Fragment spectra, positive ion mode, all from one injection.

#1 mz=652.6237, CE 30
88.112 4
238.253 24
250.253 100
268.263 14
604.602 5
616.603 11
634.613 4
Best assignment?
Ion C41H82NO4+, likely [M+H]+ of C41H81NO4; structure open. Retention 18.2 min.
Annotated peaks: 88.112: C5H14N+; 238.253: C16H32N+; 250.253: C17H32N+; 268.263: C17H34NO+; 604.602: C40H78NO2+; 616.603: C41H78NO2+; 634.613: C41H80NO3+

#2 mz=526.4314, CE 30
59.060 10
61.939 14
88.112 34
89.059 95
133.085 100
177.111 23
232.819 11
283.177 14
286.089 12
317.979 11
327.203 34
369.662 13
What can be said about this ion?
Composition C27H60NO8+; not identified further. Retention 18.1 min.

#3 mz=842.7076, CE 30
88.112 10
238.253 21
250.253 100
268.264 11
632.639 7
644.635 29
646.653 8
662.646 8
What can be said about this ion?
[M+H]+ of HexCer 43:1;O3, C49H95NO9. Retention 18.2 min.
Annotated peaks: 88.112: C5H14N+; 238.253: C16H32N+; 250.253: C17H32N+; 268.264: C17H34NO+

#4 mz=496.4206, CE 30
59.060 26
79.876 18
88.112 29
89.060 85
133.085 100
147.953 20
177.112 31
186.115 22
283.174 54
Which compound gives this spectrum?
Composition C26H58NO7+; not identified further. Retention 18.1 min.
Annotated peaks: 283.174: C12H27O7+

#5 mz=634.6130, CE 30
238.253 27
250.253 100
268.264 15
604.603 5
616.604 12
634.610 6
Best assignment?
Ion C41H80NO3+, likely [M+H]+ of C41H79NO3; structure open. Retention 18.2 min.
Annotated peaks: 238.253: C16H32N+; 250.253: C17H32N+; 268.264: C17H34NO+; 604.603: C40H78NO2+; 634.610: C41H80NO3+ precursor

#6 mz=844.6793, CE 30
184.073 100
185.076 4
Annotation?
Ion C48H95NO8P+, likely [M+H]+ of C48H94NO8P; structure open. Retention 18.2 min.
Annotated peaks: 184.073: C5H15NO4P+

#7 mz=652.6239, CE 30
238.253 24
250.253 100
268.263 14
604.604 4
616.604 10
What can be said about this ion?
Ion C41H82NO4+, likely [M+H]+ of C41H81NO4; structure open. Retention 18.1 min.
Annotated peaks: 238.253: C16H32N+; 250.253: C17H32N+; 268.263: C17H34NO+

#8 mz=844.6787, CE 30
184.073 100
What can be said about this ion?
Level 3: PC 40:1 | C48H94NO8P | [M+H]+. Sum composition; the individual chains are not resolved. Retention 18.2 min.
Annotated peaks: 184.073: C5H15NO4P+

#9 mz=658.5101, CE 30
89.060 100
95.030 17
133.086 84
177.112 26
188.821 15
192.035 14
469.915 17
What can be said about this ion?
Ion C33H72NO11+, likely [M+NH4]+ of C33H68O11; structure open. Likely class: Organooxygen compounds. Retention 18.1 min.
Possible structures for C33H68O11 [M+NH4]+ (probability): 30% C13-Alcohol-10-ethoxylate, CCCCCCCCCCCCCOCCOCCOCCOCCOCCOCCOCCOCCOCCOCCO; 4% CC(C)CCCCCCCCCCOCCOCCOCCOCCOCCOCCOCCOCCOCCOCCO; 66% something else
Annotated peaks: 89.060: C4H9O2+; 133.086: C6H13O3+; 177.112: C8H17O4+

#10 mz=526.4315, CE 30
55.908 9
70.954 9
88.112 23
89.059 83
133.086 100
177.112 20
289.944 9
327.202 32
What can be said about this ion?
Composition C27H60NO8+; not identified further. Likely class: Organooxygen compounds. Retention 18.2 min.
Annotated peaks: 327.202: C14H31O8+

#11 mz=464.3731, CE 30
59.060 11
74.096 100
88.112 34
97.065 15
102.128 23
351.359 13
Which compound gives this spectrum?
Composition C28H50NO4+; not identified further. Retention 18.1 min.
Annotated peaks: 74.096: C4H12N+; 88.112: C5H14N+; 97.065: C6H9O+; 102.128: C6H16N+

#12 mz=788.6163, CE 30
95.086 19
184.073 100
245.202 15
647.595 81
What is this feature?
Composition C44H87NO8P+; not identified further. Retention 18.1 min.
Annotated peaks: 95.086: C7H11+; 184.073: C5H15NO4P+; 647.595: C42H79O4+

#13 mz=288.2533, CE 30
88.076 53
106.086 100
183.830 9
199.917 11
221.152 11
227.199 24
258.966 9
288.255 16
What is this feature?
Lauryl diethanolamide, CCCCCCCCCCCC(=O)N(CCO)CCO or a close isomer (C16H33NO3, [M+H]+). Retention 18.0 min.
Possible structures for C16H33NO3 [M+H]+ (probability): 16% Lauryl diethanolamide, CCCCCCCCCCCC(=O)N(CCO)CCO; 84% something else
Annotated peaks: 88.076: C4H10NO+; 106.086: C4H12NO2+; 227.199: C14H27O2+; 288.255: C16H34NO3+ precursor

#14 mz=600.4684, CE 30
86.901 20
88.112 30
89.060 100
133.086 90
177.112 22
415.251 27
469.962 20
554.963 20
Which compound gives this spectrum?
Composition C30H66NO10+; not identified further. Retention 18.1 min.
Annotated peaks: 89.060: C4H9O2+; 133.086: C6H13O3+; 177.112: C8H17O4+

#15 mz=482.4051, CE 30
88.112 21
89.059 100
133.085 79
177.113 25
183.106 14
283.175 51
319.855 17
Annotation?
Composition C25H56NO7+; not identified further. Retention 18.1 min.
Annotated peaks: 283.175: C12H27O7+

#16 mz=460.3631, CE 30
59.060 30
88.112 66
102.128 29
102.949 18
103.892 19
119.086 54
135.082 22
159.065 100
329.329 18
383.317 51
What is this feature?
Composition C25H50NO6+; not identified further. Retention 18.1 min.
Annotated peaks: 119.086: C9H11+; 159.065: C7H11O4+

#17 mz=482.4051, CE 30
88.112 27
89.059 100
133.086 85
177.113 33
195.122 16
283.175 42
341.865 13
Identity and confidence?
Composition C25H56NO7+; not identified further. Retention 18.2 min.
Annotated peaks: 195.122: C8H19O5+; 283.175: C12H27O7+

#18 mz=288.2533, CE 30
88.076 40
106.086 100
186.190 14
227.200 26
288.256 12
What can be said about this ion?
Lauryl diethanolamide, CCCCCCCCCCCC(=O)N(CCO)CCO or a close isomer (C16H33NO3, [M+H]+). Retention 18.2 min.
Possible structures for C16H33NO3 [M+H]+ (probability): 16% Lauryl diethanolamide, CCCCCCCCCCCC(=O)N(CCO)CCO; 84% something else
Annotated peaks: 88.076: C4H10NO+; 106.086: C4H12NO2+; 227.200: C14H27O2+; 288.256: C16H34NO3+ precursor

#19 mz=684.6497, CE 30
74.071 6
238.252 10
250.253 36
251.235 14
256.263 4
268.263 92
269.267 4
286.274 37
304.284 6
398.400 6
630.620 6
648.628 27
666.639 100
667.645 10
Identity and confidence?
Ion C42H86NO5+, likely [M+H]+ of C42H85NO5; structure open. Retention 18.2 min.
Annotated peaks: 238.252: C16H32N+; 250.253: C17H32N+; 256.263: C16H34NO+; 268.263: C17H34NO+; 286.274: C17H36NO2+; 304.284: C17H38NO3+; 648.628: C42H82NO3+; 666.639: C42H84NO4+

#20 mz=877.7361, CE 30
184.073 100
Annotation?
Composition C49H102N2O8P+; not identified further. Retention 18.1 min.
Annotated peaks: 184.073: C5H15NO4P+

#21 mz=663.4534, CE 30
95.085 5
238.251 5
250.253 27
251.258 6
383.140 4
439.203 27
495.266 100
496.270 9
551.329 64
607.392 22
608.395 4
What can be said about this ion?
[M+H]+, C42H63O4P, CC(C)(C)c1ccc(OP(=O)(Oc2ccc(C(C)(C)C)cc2C(C)(C)C)Oc2ccc(C(C)(C)C)cc2C(C)(C)C)c(C(C)(C)C)c1, Tris(2,4-di-tert-butylphenyl)phosphate [level 2]. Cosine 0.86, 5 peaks. Retention 18.2 min.
Annotated peaks: 383.140: C22H24O4P+; 439.203: C26H32O4P+; 495.266: C30H40O4P+; 551.329: C34H48O4P+

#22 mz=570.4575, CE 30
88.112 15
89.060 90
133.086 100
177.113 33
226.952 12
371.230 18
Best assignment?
Ion C29H64NO9+, likely [M+NH4]+ of C29H60O9; structure open. Likely class: Organooxygen compounds. Retention 18.0 min.
Possible structures for C29H60O9 [M+NH4]+ (probability): 26% CCCCCCCCCCCC(C)OCCOCCOCCOCCOCCOCCOCCOCCO; 14% CCCCCCCCCCCCCOCCOCCOCCOCCOCCOCCOCCOCCO; 4% CCCCCCCCCCC(CC)OCCOCCOCCOCCOCCOCCOCCOCCO (in silico); 3% CCCCCCC(CCCCCC)OCCOCCOCCOCCOCCOCCOCCOCCO (in silico); 53% something else
Annotated peaks: 89.060: C4H9O2+; 133.086: C6H13O3+; 177.113: C8H17O4+

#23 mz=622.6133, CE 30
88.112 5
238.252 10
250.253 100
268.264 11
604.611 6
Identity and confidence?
Ion C40H80NO3+, likely [M+H]+ of C40H79NO3; structure open. Retention 18.1 min.
Annotated peaks: 88.112: C5H14N+; 238.252: C16H32N+; 250.253: C17H32N+; 268.264: C17H34NO+

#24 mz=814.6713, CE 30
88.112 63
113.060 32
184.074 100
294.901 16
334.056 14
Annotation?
Precursor ion composition C47H93NO7P+; no structure assigned. Retention 18.1 min.
Annotated peaks: 88.112: C5H14N+; 113.060: C6H9O2+; 184.074: C5H15NO4P+

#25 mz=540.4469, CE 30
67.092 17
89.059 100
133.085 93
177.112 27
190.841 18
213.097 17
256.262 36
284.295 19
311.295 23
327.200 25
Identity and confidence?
Composition C28H62NO8+; not identified further. Retention 18.1 min.
Annotated peaks: 213.097: C7H17O7+; 256.262: C16H34NO+; 284.295: C18H38NO+

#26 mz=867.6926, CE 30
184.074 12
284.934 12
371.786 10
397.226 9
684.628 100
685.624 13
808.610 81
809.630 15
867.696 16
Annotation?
Composition C48H97N2NaO7P+; not identified further. This ion alone may not settle the call. Retention 18.1 min.
Annotated peaks: 684.628: C45H82NO3+; 867.696: C48H97N2NaO7P+ precursor

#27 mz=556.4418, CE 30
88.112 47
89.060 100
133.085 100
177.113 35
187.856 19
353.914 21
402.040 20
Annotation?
Composition C28H62NO9+; not identified further. Retention 18.2 min.
Annotated peaks: 89.060: C4H9O2+; 133.085: C6H13O3+

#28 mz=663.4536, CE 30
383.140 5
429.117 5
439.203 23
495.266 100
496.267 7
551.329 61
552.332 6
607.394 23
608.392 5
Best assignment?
Level 2: Tris(2,4-di-tert-butylphenyl)phosphate | C42H63O4P | [M+H]+ | CC(C)(C)c1cc(C(C)(C)C)ccc1OP(=O)(Oc1ccc(C(C)(C)C)cc1C(C)(C)C)Oc1ccc(C(C)(C)C)cc1C(C)(C)C. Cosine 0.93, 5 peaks. Retention 18.1 min.
Annotated peaks: 383.140: C22H24O4P+; 439.203: C26H32O4P+; 495.266: C30H40O4P+

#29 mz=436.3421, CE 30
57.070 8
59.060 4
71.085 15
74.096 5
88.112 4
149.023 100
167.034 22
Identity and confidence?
Ion C26H46NO4+, likely [M+NH4]+ of C26H42O4; structure open. Retention 18.1 min.
Annotated peaks: 57.070: C4H9+; 71.085: C5H11+; 149.023: C8H5O3+; 167.034: C8H7O4+

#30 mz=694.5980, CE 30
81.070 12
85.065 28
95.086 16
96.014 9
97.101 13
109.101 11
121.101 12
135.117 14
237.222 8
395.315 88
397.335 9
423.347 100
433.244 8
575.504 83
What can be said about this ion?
Composition C42H80NO6+; not identified further. Retention 18.2 min.
Annotated peaks: 81.070: C6H9+; 85.065: C5H9O+; 95.086: C7H11+; 97.101: C7H13+; 109.101: C8H13+; 121.101: C9H13+; 135.117: C10H15+; 395.315: C24H43O4+; 423.347: C26H47O4+; 575.504: C40H65NO+•

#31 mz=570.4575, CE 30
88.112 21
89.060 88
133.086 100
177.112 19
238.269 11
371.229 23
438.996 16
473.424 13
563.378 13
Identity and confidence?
Composition C29H64NO9+; not identified further. Likely class: Organooxygen compounds. Retention 18.2 min.
Annotated peaks: 89.060: C4H9O2+; 133.086: C6H13O3+; 177.112: C8H17O4+

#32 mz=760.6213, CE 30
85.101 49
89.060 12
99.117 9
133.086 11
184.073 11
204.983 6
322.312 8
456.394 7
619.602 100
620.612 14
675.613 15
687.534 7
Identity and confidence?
Composition C43H87NO7P+; not identified further. Likely class: Glycerophospholipids. Retention 18.1 min.
Annotated peaks: 85.101: C6H13+; 99.117: C7H15+; 184.073: C5H15NO4P+; 619.602: C41H79O3+

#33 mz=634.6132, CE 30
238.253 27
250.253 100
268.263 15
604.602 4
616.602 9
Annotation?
Composition C41H80NO3+; not identified further. Retention 18.1 min.
Annotated peaks: 238.253: C16H32N+; 250.253: C17H32N+; 268.263: C17H34NO+; 604.602: C40H78NO2+; 616.602: C41H78NO2+

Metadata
Organism: Caenorhabditis elegans
Mass spectrometer: Thermo Orbitrap ID-X Tribrid
Sample: genotype: osm-8(dr170) ptr-23(dr180) double mutant; time: day 1 adult; medium: NGM plates with OP50, 51 mM NaCl; method: positive mode lipidomics, C18; material: whole worms (day 1 adults); sample source: C.Elegans tissue
Project: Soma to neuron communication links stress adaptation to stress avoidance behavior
